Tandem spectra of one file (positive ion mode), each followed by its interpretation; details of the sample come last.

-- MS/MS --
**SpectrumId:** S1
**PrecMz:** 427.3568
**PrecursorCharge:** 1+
MZ=105.072|INT=280
MZ=107.086|INT=243 = C8H11+
MZ=109.102|INT=242 = C8H13+
MZ=119.087|INT=262
MZ=121.100|INT=225
MZ=133.101|INT=341 = C10H13+
MZ=135.116|INT=270
MZ=147.117|INT=391 = C11H15+
MZ=149.133|INT=190 = C11H17+
MZ=159.116|INT=202 = C12H15+
MZ=161.132|INT=490 = C12H17+
MZ=163.148|INT=391 = C12H19+
MZ=173.131|INT=236 = C13H17+
MZ=175.147|INT=524
MZ=177.165|INT=324
MZ=187.147|INT=475 = C14H19+
MZ=189.163|INT=999 = C14H21+
MZ=201.163|INT=739 = C15H21+
MZ=203.179|INT=354 = C15H23+
MZ=215.179|INT=539 = C16H23+
MZ=229.194|INT=271 = C17H25+
MZ=409.344|INT=603 = C29H45O+
ID: Composition C29H47O2+; not identified further. It comes off at 8.2 min.

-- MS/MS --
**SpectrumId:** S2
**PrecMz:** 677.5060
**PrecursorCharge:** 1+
MZ=128.032|INT=21 = C3H7NNaO3+
MZ=145.067|INT=11
MZ=348.251|INT=27
MZ=396.290|INT=5
MZ=417.268|INT=14
MZ=418.272|INT=7
MZ=435.283|INT=139 = C22H40N2NaO5+
MZ=436.285|INT=35
MZ=437.292|INT=7
MZ=544.463|INT=11
MZ=572.467|INT=17
MZ=573.466|INT=10
MZ=590.474|INT=110
MZ=590.550|INT=6
MZ=591.479|INT=42
MZ=592.492|INT=7
MZ=615.505|INT=12 = C36H68N2NaO4+
MZ=616.509|INT=9
MZ=659.492|INT=40
MZ=660.498|INT=11
MZ=661.499|INT=11
MZ=677.506|INT=999 = C37H70N2NaO7+ (precursor)
ID: Likely formula C37H70N2O7 ([M+Na]+, ion C37H70N2NaO7+). It comes off at 9.9 min.
Structure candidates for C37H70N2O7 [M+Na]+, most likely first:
CC(C)CCCCCCCCCCCC(=O)OC(CCCCCCCCCCCC(C)C)CC(=O)NCC(=O)NC(CO)C(=O)O (0.48)
NAGlySer 15:0/17:0, CCCCCCCCCCCCCCC(=O)OC(CCCCCCCC)CCCCCCCC(=O)NCC(=O)NC(CO)C(=O)O (0.07)
CCCC(C)CCCCCCCCCC(CC(=O)NCC(=O)NC(CO)C(=O)O)OC(=O)CCCCCCCCCCCC(C)C (0.05)
other (0.40)

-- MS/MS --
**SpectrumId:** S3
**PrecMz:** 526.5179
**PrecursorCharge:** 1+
MZ=101.061|INT=67
MZ=112.048|INT=61
MZ=184.885|INT=67
MZ=190.904|INT=90
MZ=226.249|INT=65
MZ=229.909|INT=72
MZ=232.131|INT=90
MZ=252.265|INT=83
MZ=256.107|INT=63
MZ=263.097|INT=82
MZ=264.263|INT=113
MZ=265.147|INT=74
MZ=265.274|INT=80
MZ=268.270|INT=86
MZ=270.279|INT=590 = C17H36NO+
MZ=271.280|INT=126
MZ=282.278|INT=979 = C18H36NO+
MZ=283.280|INT=252
MZ=300.289|INT=999 = C18H38NO2+
MZ=301.293|INT=181
MZ=508.500|INT=64
MZ=526.524|INT=384 = C33H68NO3+ (precursor)
ID: Composition C33H68NO3+; not identified further. It comes off at 9.2 min.

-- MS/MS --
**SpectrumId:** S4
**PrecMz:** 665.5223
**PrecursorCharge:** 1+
MZ=87.056|INT=17
MZ=93.069|INT=17
MZ=110.105|INT=19
MZ=123.115|INT=29
MZ=135.117|INT=17
MZ=136.122|INT=19
MZ=137.131|INT=17
MZ=231.105|INT=25
MZ=240.273|INT=17
MZ=252.287|INT=24
MZ=265.157|INT=20
MZ=280.255|INT=18
MZ=294.276|INT=57
MZ=298.278|INT=38
MZ=312.289|INT=130 = C19H38NO2+
MZ=317.281|INT=17
MZ=368.251|INT=20
MZ=506.499|INT=117
MZ=507.497|INT=19
MZ=524.503|INT=999 = C33H66NO3+
MZ=525.508|INT=498
MZ=526.507|INT=72
ID: Likely formula C35H73N2O7P ([M+H]+, ion C35H74N2O7P+). Class: Organic phosphoric acids and derivatives. It comes off at 8.8 min.

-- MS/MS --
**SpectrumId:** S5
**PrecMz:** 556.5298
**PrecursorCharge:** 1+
MZ=95.085|INT=64 = C7H11+
MZ=233.223|INT=96
MZ=240.268|INT=80 = C16H34N+
MZ=241.269|INT=57
MZ=251.233|INT=60
MZ=252.267|INT=689 = C17H34N+
MZ=253.271|INT=188
MZ=264.270|INT=242
MZ=265.270|INT=80
MZ=268.260|INT=133
MZ=270.278|INT=999 = C17H36NO+
MZ=271.280|INT=220
MZ=282.277|INT=115 = C18H36NO+
MZ=288.290|INT=95 = C17H38NO2+
MZ=300.289|INT=64 = C18H38NO2+
MZ=312.289|INT=111 = C19H38NO2+
MZ=502.492|INT=64
MZ=520.505|INT=424 = C34H66NO2+
MZ=521.512|INT=214
MZ=538.518|INT=907 = C34H68NO3+
MZ=539.523|INT=388
MZ=540.523|INT=88
ID: Likely formula C34H69NO4 ([M+H]+, ion C34H70NO4+). Class: Sphingolipids. It comes off at 9.9 min.

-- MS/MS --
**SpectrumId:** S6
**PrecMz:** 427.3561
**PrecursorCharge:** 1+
MZ=105.070|INT=214 = C8H9+
MZ=107.086|INT=289 = C8H11+
MZ=119.086|INT=238
MZ=121.100|INT=313 = C9H13+
MZ=131.085|INT=235 = C10H11+
MZ=133.101|INT=506 = C10H13+
MZ=145.100|INT=283
MZ=147.116|INT=644 = C11H15+
MZ=149.132|INT=242 = C11H17+
MZ=159.117|INT=565 = C12H15+
MZ=161.131|INT=334
MZ=165.089|INT=450
MZ=173.132|INT=399 = C13H17+
MZ=175.148|INT=801 = C13H19+
MZ=177.163|INT=346 = C13H21+
MZ=187.147|INT=400 = C14H19+
MZ=189.163|INT=781 = C14H21+
MZ=201.163|INT=999 = C15H21+
MZ=203.179|INT=466 = C15H23+
MZ=215.179|INT=565 = C16H23+
MZ=229.193|INT=211
MZ=409.345|INT=611 = C29H45O+
ID: Composition C29H47O2+; not identified further. It comes off at 8.2 min.

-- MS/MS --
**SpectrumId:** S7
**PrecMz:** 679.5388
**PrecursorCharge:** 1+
MZ=109.106|INT=15
MZ=252.267|INT=18
MZ=268.258|INT=11
MZ=280.267|INT=15
MZ=294.278|INT=36
MZ=295.278|INT=13
MZ=306.280|INT=19
MZ=312.289|INT=113 = C19H38NO2+
MZ=520.504|INT=36
MZ=521.508|INT=41
MZ=522.516|INT=14
MZ=536.500|INT=14
MZ=538.518|INT=999 = C34H68NO3+
MZ=539.524|INT=245
MZ=539.979|INT=11
MZ=540.529|INT=68
MZ=555.355|INT=12
MZ=658.498|INT=11
MZ=664.662|INT=14
ID: Likely formula C36H75N2O7P ([M+H]+, ion C36H76N2O7P+). It comes off at 9.1 min.

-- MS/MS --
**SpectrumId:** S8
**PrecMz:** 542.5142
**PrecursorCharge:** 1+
MZ=95.086|INT=68 = C7H11+
MZ=109.102|INT=70
MZ=137.135|INT=46
MZ=219.207|INT=58
MZ=226.249|INT=75
MZ=237.221|INT=67 = C16H29O+
MZ=240.269|INT=134 = C16H34N+
MZ=252.268|INT=397 = C17H34N+
MZ=253.275|INT=109
MZ=254.249|INT=209 = C16H32NO+
MZ=256.262|INT=75
MZ=268.260|INT=49
MZ=270.278|INT=999 = C17H36NO+
MZ=271.284|INT=139
MZ=282.279|INT=49 = C18H36NO+
MZ=288.289|INT=89 = C17H38NO2+
MZ=294.280|INT=56 = C19H36NO+
MZ=506.494|INT=410 = C33H64NO2+
MZ=507.495|INT=148
MZ=524.503|INT=954 = C33H66NO3+
MZ=525.507|INT=353
MZ=542.521|INT=48
ID: Likely formula C33H67NO4 ([M+H]+, ion C33H68NO4+). It comes off at 9.7 min.

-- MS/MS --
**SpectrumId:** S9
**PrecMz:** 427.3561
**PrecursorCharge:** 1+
MZ=107.086|INT=270 = C8H11+
MZ=119.086|INT=370 = C9H11+
MZ=121.101|INT=385 = C9H13+
MZ=133.101|INT=425 = C10H13+
MZ=135.116|INT=313 = C10H15+
MZ=145.101|INT=199 = C11H13+
MZ=147.117|INT=416 = C11H15+
MZ=149.132|INT=309 = C11H17+
MZ=159.117|INT=283 = C12H15+
MZ=161.132|INT=465 = C12H17+
MZ=163.147|INT=388 = C12H19+
MZ=173.132|INT=267 = C13H17+
MZ=175.147|INT=559 = C13H19+
MZ=177.163|INT=207 = C13H21+
MZ=187.147|INT=338 = C14H19+
MZ=189.163|INT=999 = C14H21+
MZ=201.163|INT=399 = C15H21+
MZ=203.179|INT=419 = C15H23+
MZ=215.179|INT=344 = C16H23+
MZ=219.173|INT=320 = C15H23O+
MZ=229.193|INT=466 = C17H25+
MZ=409.345|INT=357 = C29H45O+
ID: Best formula C29H46O2 as [M+H]+; not identified further. It comes off at 8.3 min.

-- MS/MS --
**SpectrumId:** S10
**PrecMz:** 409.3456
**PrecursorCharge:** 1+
MZ=95.086|INT=260 = C7H11+
MZ=107.086|INT=691
MZ=109.100|INT=690 = C8H13+
MZ=119.086|INT=354 = C9H11+
MZ=121.101|INT=410 = C9H13+
MZ=133.100|INT=887 = C10H13+
MZ=135.116|INT=438 = C10H15+
MZ=147.117|INT=689 = C11H15+
MZ=149.134|INT=325
MZ=159.116|INT=440 = C12H15+
MZ=161.132|INT=771 = C12H17+
MZ=163.148|INT=293 = C12H19+
MZ=175.148|INT=999 = C13H19+
MZ=177.164|INT=279 = C13H21+
MZ=187.147|INT=429
MZ=189.163|INT=370 = C14H21+
MZ=201.163|INT=308 = C15H21+
MZ=203.179|INT=759 = C15H23+
MZ=205.159|INT=266 = C14H21O+
MZ=229.195|INT=415 = C17H25+
MZ=391.335|INT=313 = C29H43+
MZ=409.345|INT=342 = C29H45O+ (precursor)
ID: Composition C29H45O+; not identified further. It comes off at 8.3 min.

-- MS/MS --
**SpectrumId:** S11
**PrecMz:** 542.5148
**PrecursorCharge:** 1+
MZ=238.254|INT=101
MZ=240.264|INT=119
MZ=252.266|INT=639
MZ=254.246|INT=157
MZ=256.264|INT=96 = C16H34NO+
MZ=270.280|INT=999 = C17H36NO+
MZ=271.280|INT=223
MZ=272.249|INT=67
MZ=282.275|INT=194
MZ=284.299|INT=74
MZ=288.288|INT=124 = C17H38NO2+
MZ=296.262|INT=58
MZ=300.286|INT=72
MZ=312.289|INT=179 = C19H38NO2+
MZ=371.177|INT=62
MZ=488.485|INT=108
MZ=506.494|INT=498 = C33H64NO2+
MZ=507.501|INT=115
MZ=524.445|INT=61
MZ=524.502|INT=864 = C33H66NO3+
MZ=525.505|INT=319
MZ=526.509|INT=67
ID: Likely formula C33H67NO4 ([M+H]+, ion C33H68NO4+). Class: Sphingolipids. It comes off at 9.7 min.

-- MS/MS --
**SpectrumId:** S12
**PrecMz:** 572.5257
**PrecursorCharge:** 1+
MZ=252.268|INT=148 = C17H34N+
MZ=253.273|INT=41
MZ=254.248|INT=29
MZ=254.278|INT=27
MZ=264.267|INT=425 = C18H34N+
MZ=265.253|INT=185 = C18H33O+
MZ=266.248|INT=30
MZ=270.280|INT=44 = C17H36NO+
MZ=272.259|INT=80 = C16H34NO2+
MZ=280.257|INT=23
MZ=282.278|INT=999 = C18H36NO+
MZ=283.280|INT=149
MZ=300.289|INT=370 = C18H38NO2+
MZ=301.288|INT=72 = C22H37+
MZ=318.300|INT=49 = C18H40NO3+
MZ=518.492|INT=70 = C34H64NO2+
MZ=519.497|INT=28
MZ=536.502|INT=111 = C34H66NO3+
MZ=537.504|INT=54
MZ=554.514|INT=364 = C34H68NO4+
MZ=555.518|INT=115
MZ=556.513|INT=34
ID: Likely formula C34H69NO5 ([M+H]+, ion C34H70NO5+). It comes off at 9.8 min.

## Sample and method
Sample origin: Mus musculus
Acquired on: impact
Sample: material: caecum tissue; extract: methanol-water (1:1); method: C18 RP-UHPLC, Bruker Maxis Impact, positive ESI; health: healthy
Project: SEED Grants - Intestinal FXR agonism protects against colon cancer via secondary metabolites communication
